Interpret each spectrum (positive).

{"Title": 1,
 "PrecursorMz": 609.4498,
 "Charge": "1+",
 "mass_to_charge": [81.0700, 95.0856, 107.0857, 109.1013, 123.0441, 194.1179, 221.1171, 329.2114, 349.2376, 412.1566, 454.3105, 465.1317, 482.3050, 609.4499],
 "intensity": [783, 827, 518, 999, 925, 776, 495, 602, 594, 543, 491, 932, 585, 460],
 "ann": ["C6H9+", "C7H11+", "C8H11+", "C8H13+", "C7H7O2+", "", "C13H17O3+", "C21H29O3+", "C21H33O4+", "", "", "", "", "precursor"]}
Annotation: Ion formula C37H62NaO5+; adduct and structure open. This ion alone may not settle the call. It comes off at 10.0 min.

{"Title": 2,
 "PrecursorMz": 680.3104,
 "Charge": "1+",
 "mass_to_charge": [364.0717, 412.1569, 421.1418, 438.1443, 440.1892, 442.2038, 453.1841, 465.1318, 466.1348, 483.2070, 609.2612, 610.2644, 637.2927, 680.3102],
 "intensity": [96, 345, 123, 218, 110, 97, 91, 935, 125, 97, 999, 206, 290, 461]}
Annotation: No annotation. It comes off at 10.0 min.

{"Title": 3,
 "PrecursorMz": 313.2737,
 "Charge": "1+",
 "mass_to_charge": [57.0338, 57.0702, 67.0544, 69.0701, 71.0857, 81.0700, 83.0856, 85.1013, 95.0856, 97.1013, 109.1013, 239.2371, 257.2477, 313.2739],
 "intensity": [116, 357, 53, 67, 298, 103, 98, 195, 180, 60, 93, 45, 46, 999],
 "ann": ["C3H5O+", "C4H9+", "C5H7+", "C5H9+", "C5H11+", "C6H9+", "C6H11+", "C6H13+", "C7H11+", "C7H13+", "C8H13+", "C16H31O+", "C16H33O2+", "precursor"]}
Annotation: Ion formula C19H37O3+; adduct and structure open. Likely class: Glycerolipids. It comes off at 10.0 min.

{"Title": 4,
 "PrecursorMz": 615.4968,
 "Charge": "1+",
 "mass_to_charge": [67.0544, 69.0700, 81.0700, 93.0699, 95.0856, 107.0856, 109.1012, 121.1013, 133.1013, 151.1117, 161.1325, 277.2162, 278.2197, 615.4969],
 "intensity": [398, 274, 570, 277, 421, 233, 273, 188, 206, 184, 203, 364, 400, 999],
 "ann": ["C5H7+", "C5H9+", "C6H9+", "C7H9+", "C7H11+", "C8H11+", "C8H13+", "C9H13+", "C10H13+", "C10H15O+", "C12H17+", "C18H29O2+", "", "precursor"]}
Annotation: C39H67O5+; most likely C39H66O5 as [M+H]+. No structure assigned. It comes off at 10.0 min.

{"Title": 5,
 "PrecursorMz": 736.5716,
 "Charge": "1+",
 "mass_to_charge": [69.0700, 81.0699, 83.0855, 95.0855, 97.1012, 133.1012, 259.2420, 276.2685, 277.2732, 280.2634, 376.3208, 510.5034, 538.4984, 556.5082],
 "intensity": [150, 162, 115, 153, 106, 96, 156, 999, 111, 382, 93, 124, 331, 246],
 "ann": ["C5H9+", "C6H9+", "C6H11+", "C7H11+", "C7H13+", "C10H13+", "C19H31+", "C19H34N+", "", "C18H34NO+", "C24H42NO2+", "C36H64N+", "C37H64NO+", "C37H66NO2+"]}
Annotation: C43H78NO8+; most likely C43H77NO8 as [M+H]+. No structure assigned. It comes off at 10.0 min.

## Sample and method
Instrument: Q Exactive
Method: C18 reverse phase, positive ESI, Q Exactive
Run type: pooled QC
Study: Chemical and Genetic Fungal Diversity
Keywords: LCMS, ALTERNARIA
